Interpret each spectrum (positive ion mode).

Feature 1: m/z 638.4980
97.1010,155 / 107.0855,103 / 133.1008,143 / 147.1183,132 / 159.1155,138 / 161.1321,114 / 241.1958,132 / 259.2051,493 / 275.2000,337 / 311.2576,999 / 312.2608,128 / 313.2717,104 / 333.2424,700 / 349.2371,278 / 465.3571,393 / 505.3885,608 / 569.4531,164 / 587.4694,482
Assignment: Composition C37H68NO7+; not identified further. Observed at 947 s.
Peak formulas, by exact mass: 97.1010 C7H13+ | 107.0855 C8H11+ | 159.1155 C12H15+ | 259.2051 C18H27O+ | 311.2576 C22H33N+• | 313.2717 C19H37O3+ | 333.2424 C24H31N+• | 349.2371 C24H31NO+• | 505.3885 C34H51NO2+•

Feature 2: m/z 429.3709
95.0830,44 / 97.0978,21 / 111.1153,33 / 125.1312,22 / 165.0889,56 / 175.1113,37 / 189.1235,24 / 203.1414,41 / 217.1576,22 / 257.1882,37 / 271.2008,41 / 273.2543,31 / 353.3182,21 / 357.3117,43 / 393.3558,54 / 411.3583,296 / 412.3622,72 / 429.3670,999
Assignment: Composition C29H49O2+; not identified further. Observed at 924 s.
Peak formulas, by exact mass: 111.1153 C8H15+ | 125.1312 C9H17+ | 165.0889 C10H13O2+ | 175.1113 C12H15O+ | 203.1414 C14H19O+ | 217.1576 C15H21O+ | 257.1882 C18H25O+ | 273.2543 C20H33+ | 353.3182 C26H41+ loss of C3H8O2 | 357.3117 C25H41O+ loss of C4H8O | 411.3583 C29H47O+ loss of H2O | 429.3670 C29H49O2+ (precursor)

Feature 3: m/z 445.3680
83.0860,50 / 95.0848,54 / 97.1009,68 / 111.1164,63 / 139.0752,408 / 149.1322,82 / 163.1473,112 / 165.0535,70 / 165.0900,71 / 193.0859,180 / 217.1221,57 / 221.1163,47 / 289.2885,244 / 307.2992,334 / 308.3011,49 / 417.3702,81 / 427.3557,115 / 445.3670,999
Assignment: Composition C29H49O3+; not identified further. Observed at 939 s.
Peak formulas, by exact mass: 95.0848 C7H11+ | 97.1009 C7H13+ | 111.1164 C8H15+ | 139.0752 C8H11O2+ | 163.1473 C12H19+ | 165.0535 C9H9O3+ | 165.0900 C10H13O2+ | 221.1163 C13H17O3+ | 417.3702 C28H49O2+ loss of CO | 427.3557 C29H47O2+ loss of H2O | 445.3670 C29H49O3+ (precursor)

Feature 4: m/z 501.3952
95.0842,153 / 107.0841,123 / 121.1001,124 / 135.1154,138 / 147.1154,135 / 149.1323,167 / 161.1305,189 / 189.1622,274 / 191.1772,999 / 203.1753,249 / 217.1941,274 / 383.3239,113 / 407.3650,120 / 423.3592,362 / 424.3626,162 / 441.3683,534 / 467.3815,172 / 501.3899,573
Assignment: Composition C32H53O4+; not identified further. Likely class: Prenol lipids. Observed at 915 s.
Peak formulas, by exact mass: 95.0842 C7H11+ | 107.0841 C8H11+ | 189.1622 C14H21+ | 191.1772 C14H23+ | 217.1941 C16H25+ | 407.3650 C30H47+ loss of C2H6O4 | 423.3592 C30H47O+ loss of C2H6O3 | 441.3683 C30H49O2+ loss of C2H4O2 | 501.3899 C32H53O4+ (precursor)

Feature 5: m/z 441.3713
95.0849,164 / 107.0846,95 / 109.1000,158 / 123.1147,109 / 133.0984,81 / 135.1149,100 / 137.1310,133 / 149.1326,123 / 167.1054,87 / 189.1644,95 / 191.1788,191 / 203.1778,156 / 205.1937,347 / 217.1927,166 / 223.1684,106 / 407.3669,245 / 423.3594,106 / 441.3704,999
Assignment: Composition C30H49O2+; not identified further. Observed at 906 s.
Peak formulas, by exact mass: 95.0849 C7H11+ | 107.0846 C8H11+ | 109.1000 C8H13+ | 137.1310 C10H17+ | 167.1054 C10H15O2+ | 191.1788 C14H23+ | 203.1778 C15H23+ | 205.1937 C15H25+ | 217.1927 C16H25+ | 223.1684 C14H23O2+ | 423.3594 C30H47O+ loss of H2O | 441.3704 C30H49O2+ (precursor)

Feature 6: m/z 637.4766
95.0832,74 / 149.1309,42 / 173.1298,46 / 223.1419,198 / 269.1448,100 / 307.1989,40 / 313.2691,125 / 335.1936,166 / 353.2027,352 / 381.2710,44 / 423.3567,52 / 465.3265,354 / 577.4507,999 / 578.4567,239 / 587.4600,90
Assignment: Not annotated. Observed at 915 s.

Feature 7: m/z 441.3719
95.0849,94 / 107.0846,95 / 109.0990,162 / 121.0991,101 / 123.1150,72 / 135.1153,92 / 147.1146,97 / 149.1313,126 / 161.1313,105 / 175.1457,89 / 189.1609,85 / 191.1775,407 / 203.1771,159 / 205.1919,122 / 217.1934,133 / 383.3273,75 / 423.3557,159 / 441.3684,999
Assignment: Composition C30H49O2+; not identified further. Likely class: Prenol lipids. Observed at 926 s.
Peak formulas, by exact mass: 95.0849 C7H11+ | 107.0846 C8H11+ | 123.1150 C9H15+ | 191.1775 C14H23+ | 203.1771 C15H23+ | 217.1934 C16H25+ | 383.3273 C27H43O+ loss of C3H6O | 441.3684 C30H49O2+ (precursor)

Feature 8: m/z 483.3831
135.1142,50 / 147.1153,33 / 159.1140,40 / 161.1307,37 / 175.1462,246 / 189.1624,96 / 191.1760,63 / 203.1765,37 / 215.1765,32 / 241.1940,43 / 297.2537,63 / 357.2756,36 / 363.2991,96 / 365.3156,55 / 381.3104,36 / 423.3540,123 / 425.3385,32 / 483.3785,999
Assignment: Composition C32H51O3+; not identified further. Observed at 920 s.
Peak formulas, by exact mass: 175.1462 C13H19+ | 189.1624 C14H21+ | 241.1940 C18H25+ | 297.2537 C22H33+ | 357.2756 C24H37O2+ | 365.3156 C27H41+ | 381.3104 C27H41O+ | 425.3385 C29H45O2+ loss of C3H6O | 483.3785 C32H51O3+ (precursor)

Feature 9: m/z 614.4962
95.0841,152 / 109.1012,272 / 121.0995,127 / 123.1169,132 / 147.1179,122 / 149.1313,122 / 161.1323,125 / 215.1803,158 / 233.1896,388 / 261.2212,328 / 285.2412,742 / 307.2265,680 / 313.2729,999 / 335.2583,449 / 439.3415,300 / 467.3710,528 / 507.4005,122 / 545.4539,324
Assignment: Composition C35H68NO7+; not identified further. Observed at 954 s.
Peak formulas, by exact mass: 95.0841 C7H11+ | 109.1012 C8H13+ | 123.1169 C9H15+ | 285.2412 C17H33O3+ | 307.2265 C22H29N+• | 313.2729 C19H37O3+ | 335.2583 C24H33N+• | 467.3710 C28H51O5+

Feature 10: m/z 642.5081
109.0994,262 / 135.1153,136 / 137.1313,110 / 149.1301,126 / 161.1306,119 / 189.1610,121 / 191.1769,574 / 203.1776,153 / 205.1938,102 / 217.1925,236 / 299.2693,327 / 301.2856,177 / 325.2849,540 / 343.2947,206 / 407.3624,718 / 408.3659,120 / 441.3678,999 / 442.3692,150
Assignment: C40H68NO5+; most likely C40H64O5 as [M+NH4]+. No structure assigned. Observed at 933 s.
Peak formulas, by exact mass: 109.0994 C8H13+ | 137.1313 C10H17+ | 191.1769 C14H23+ | 203.1776 C15H23+ | 205.1938 C15H25+ | 217.1925 C16H25+ | 299.2693 C22H35+ | 301.2856 C22H37+ | 325.2849 C24H37+ | 407.3624 C30H47+ | 441.3678 C30H49O2+

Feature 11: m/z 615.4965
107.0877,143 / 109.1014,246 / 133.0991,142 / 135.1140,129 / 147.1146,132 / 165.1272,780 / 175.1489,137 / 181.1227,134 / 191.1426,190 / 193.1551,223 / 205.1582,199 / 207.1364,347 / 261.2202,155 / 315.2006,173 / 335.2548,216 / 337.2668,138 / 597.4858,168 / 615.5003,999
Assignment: Unknown. Observed at 980 s.

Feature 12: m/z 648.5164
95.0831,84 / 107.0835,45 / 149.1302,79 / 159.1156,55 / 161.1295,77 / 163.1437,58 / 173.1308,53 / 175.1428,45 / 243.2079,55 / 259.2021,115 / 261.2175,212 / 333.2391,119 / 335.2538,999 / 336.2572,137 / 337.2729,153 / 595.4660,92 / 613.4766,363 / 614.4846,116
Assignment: Ion formula probably C39H70NO6+. Observed at 933 s.
Peak formulas, by exact mass: 159.1156 C12H15+ | 173.1308 C13H17+ | 243.2079 C18H27+ | 333.2391 C21H33O3+ | 335.2538 C21H35O3+ | 337.2729 C21H37O3+ | 595.4660 C39H63O4+ loss of 2 H2O + NH3 | 613.4766 C39H65O5+ loss of H2O + NH3 | 614.4846 C39H66O5+•

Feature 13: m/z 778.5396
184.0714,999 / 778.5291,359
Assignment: Level 3: PC 36:6 | C44H76NO8P | [M+H]+. Observed at 916 s.
Peak formulas, by exact mass: 184.0714 C5H15NO4P+ | 778.5291 C44H77NO8P+ (precursor)

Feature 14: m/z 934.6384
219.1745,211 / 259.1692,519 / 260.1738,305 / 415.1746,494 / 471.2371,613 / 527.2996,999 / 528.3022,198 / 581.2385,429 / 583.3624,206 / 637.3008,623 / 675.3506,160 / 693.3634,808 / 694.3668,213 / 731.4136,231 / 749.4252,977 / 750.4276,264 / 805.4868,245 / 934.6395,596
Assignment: Not annotated. Observed at 959 s.

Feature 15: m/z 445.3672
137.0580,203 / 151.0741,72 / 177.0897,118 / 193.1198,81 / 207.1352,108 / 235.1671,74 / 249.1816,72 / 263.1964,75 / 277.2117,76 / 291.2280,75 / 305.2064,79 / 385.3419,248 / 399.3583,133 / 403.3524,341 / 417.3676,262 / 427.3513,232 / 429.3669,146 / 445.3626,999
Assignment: Composition C29H49O3+; not identified further. Observed at 928 s.
Peak formulas, by exact mass: 137.0580 C8H9O2+ | 151.0741 C9H11O2+ | 177.0897 C11H13O2+ | 193.1198 C12H17O2+ | 207.1352 C13H19O2+ | 235.1671 C15H23O2+ | 249.1816 C16H25O2+ | 291.2280 C19H31O2+ | 385.3419 C27H45O+ loss of C2H4O2 | 399.3583 C28H47O+ loss of CH2O2 | 403.3524 C27H47O2+ loss of C2H2O | 417.3676 C28H49O2+ loss of CO | 427.3513 C29H47O2+ loss of H2O | 445.3626 C29H49O3+ (precursor)

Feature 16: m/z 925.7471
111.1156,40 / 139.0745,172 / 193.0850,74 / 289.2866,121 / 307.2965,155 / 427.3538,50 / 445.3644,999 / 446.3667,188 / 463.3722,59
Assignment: Composition C58H101O8+; not identified further. Observed at 938 s.
Peak formulas, by exact mass: 111.1156 C8H15+ | 139.0745 C8H11O2+ | 193.0850 C11H13O3+ | 289.2866 C21H37+ | 307.2965 C21H39O+ | 427.3538 C29H47O2+ | 445.3644 C29H49O3+ | 463.3722 C29H51O4+

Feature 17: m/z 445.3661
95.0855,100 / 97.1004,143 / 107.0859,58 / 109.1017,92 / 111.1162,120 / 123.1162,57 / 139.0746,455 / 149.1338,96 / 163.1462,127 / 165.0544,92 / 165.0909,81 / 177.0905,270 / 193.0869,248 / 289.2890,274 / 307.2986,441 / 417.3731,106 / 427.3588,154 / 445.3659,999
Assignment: Composition C29H49O3+; not identified further. Observed at 972 s.
Peak formulas, by exact mass: 95.0855 C7H11+ | 97.1004 C7H13+ | 111.1162 C8H15+ | 123.1162 C9H15+ | 139.0746 C8H11O2+ | 163.1462 C12H19+ | 177.0905 C11H13O2+ | 307.2986 C21H39O+ | 445.3659 C29H49O3+ (precursor)

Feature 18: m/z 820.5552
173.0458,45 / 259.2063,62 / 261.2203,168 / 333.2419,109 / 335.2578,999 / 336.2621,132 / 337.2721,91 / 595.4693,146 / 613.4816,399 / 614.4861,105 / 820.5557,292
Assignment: No confident match or formula. Observed at 969 s.

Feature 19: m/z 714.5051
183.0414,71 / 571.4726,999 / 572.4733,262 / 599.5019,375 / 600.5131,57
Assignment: Unassigned. Observed at 945 s.

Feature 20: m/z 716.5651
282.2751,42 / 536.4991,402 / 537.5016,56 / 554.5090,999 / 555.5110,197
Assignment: Composition C40H78NO9+; not identified further. Observed at 913 s.
Peak formulas, by exact mass: 536.4991 C34H66NO3+ | 554.5090 C34H68NO4+

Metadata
Sample origin: Euphorbia lagascae
Mass spectrometer: maXis
Preparation in this study: Frozen whole plants ground, extracted with ethyl acetate then acetonitrile under sonication, redissolved at 10 mg/ml in methanol/acetonitrile 3:7 with ammonium formate; qTOF maXis II, ESI positive, reverse phase C18.
Sample: material: whole plant, pooled specimens; method: LC-MS/MS reverse phase C18, ESI positive, qTOF maXis II; setting: botanical garden greenhouse; extract: ethyl acetate then acetonitrile
Data set: Metabolomic profiles of 43 Euphorbia species
Keywords: Euphorbia, LC-MS
Repository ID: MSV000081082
